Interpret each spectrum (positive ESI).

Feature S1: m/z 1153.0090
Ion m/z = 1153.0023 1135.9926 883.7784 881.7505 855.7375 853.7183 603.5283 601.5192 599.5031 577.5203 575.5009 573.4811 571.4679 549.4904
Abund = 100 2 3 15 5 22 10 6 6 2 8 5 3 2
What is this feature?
The ion is C73H134NO8+. Likely class: Glycerolipids. (p = 0.98). Retention 661 s.
Peak assignments: 853.7183 C54H95NO6+•; 855.7375 C55H99O6+; 881.7505 C56H99NO6+•; 883.7784 C57H103O6+; 1153.0023 C73H134NO8+ (precursor)

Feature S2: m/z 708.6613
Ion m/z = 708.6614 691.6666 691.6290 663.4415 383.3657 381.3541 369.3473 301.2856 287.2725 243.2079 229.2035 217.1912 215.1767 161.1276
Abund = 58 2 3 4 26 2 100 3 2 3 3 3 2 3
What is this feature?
Lipid: CE 21:2 (C48H82O2, [M+NH4]+). Retention 670 s.
Peak assignments: 383.3657 C28H47+; 708.6614 C48H86NO2+ (precursor)

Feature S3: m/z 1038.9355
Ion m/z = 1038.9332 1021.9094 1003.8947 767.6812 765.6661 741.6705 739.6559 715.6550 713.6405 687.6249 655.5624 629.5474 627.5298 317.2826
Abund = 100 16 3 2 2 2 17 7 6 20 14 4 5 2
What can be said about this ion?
Likely formula C67H120O6 ([M+NH4]+, ion C67H124NO6+). (p = 0.92). Retention 683 s.
Peak assignments: 317.2826 C22H37O+; 627.5298 C41H71O4+; 629.5474 C41H73O4+; 655.5624 C43H75O4+; 687.6249 C45H83O4+; 713.6405 C47H85O4+; 715.6550 C47H87O4+; 739.6559 C49H87O4+; 741.6705 C49H89O4+; 1021.9094 C67H121O6+ (NH3 lost); 1038.9332 C67H124NO6+ (precursor)

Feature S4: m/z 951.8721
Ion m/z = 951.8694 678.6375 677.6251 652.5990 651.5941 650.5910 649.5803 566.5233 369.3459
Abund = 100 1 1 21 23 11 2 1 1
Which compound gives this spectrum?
Best ion formula, uncertain: C61H116NaO5+. Retention 707 s.
Peak assignments: 649.5803 C41H77O5+; 951.8694 C61H116NaO5+ (precursor)

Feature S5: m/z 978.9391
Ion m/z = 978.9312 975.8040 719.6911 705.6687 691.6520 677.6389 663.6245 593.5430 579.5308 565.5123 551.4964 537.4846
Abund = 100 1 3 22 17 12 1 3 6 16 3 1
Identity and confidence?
Formula only (level 4): ion C62H124NO6+; adduct uncertain. Retention 717 s.
Peak assignments: 579.5308 C37H71O4+; 663.6245 C43H83O4+; 677.6389 C44H85O4+; 719.6911 C47H91O4+; 978.9312 C62H124NO6+ (precursor)

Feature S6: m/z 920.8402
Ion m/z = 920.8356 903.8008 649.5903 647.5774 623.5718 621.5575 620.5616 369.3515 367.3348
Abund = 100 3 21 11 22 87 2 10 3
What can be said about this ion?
No annotation. Retention 693 s.

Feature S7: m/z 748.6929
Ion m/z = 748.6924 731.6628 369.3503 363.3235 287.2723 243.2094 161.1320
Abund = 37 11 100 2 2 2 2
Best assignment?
cholesteryl ester; CE 24:3; C51H86O2; [M+NH4]+. Retention 677 s.
Peak assignments: 369.3503 C27H45+; 748.6924 C51H90NO2+ (precursor)

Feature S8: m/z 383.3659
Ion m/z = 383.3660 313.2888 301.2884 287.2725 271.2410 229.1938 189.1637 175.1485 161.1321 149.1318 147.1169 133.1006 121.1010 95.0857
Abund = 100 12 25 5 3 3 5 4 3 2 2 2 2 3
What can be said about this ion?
The ion is C28H47+. Likely class: Steroids and steroid derivatives. (p = 0.95). Retention 662 s.
Peak assignments: 95.0857 C7H11+; 121.1010 C9H13+; 133.1006 C10H13+; 147.1169 C11H15+; 149.1318 C11H17+; 161.1321 C12H17+; 175.1485 C13H19+; 189.1637 C14H21+; 229.1938 C17H25+; 271.2410 C20H31+; 287.2725 C21H35+ (C7H12 lost); 301.2884 C22H37+ (C6H10 lost); 313.2888 C23H37+ (C5H10 lost); 383.3660 C28H47+ (precursor)

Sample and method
Species: Homo sapiens
Study design: Lipidomics of HuH-7_Lok liver cells with stable overexpression of NAFLD-associated genes (TM6SF2 wild type and E167K variant) or antisense knockdown, grown in delipidated serum medium and loaded with oleic acid. The design compares variant and wild-type overexpression with vector controls, and knockdown with scrambled controls.
Treatment: BSA-oleic acid
Genotype: TM6SF2 wild type overexpression
Medium: delipidated serum DMEM
Method: positive mode QTOF
Material: cells
Dose: 200 uM
Time: 24 hours
Strain: HuH-7_Lok
Project: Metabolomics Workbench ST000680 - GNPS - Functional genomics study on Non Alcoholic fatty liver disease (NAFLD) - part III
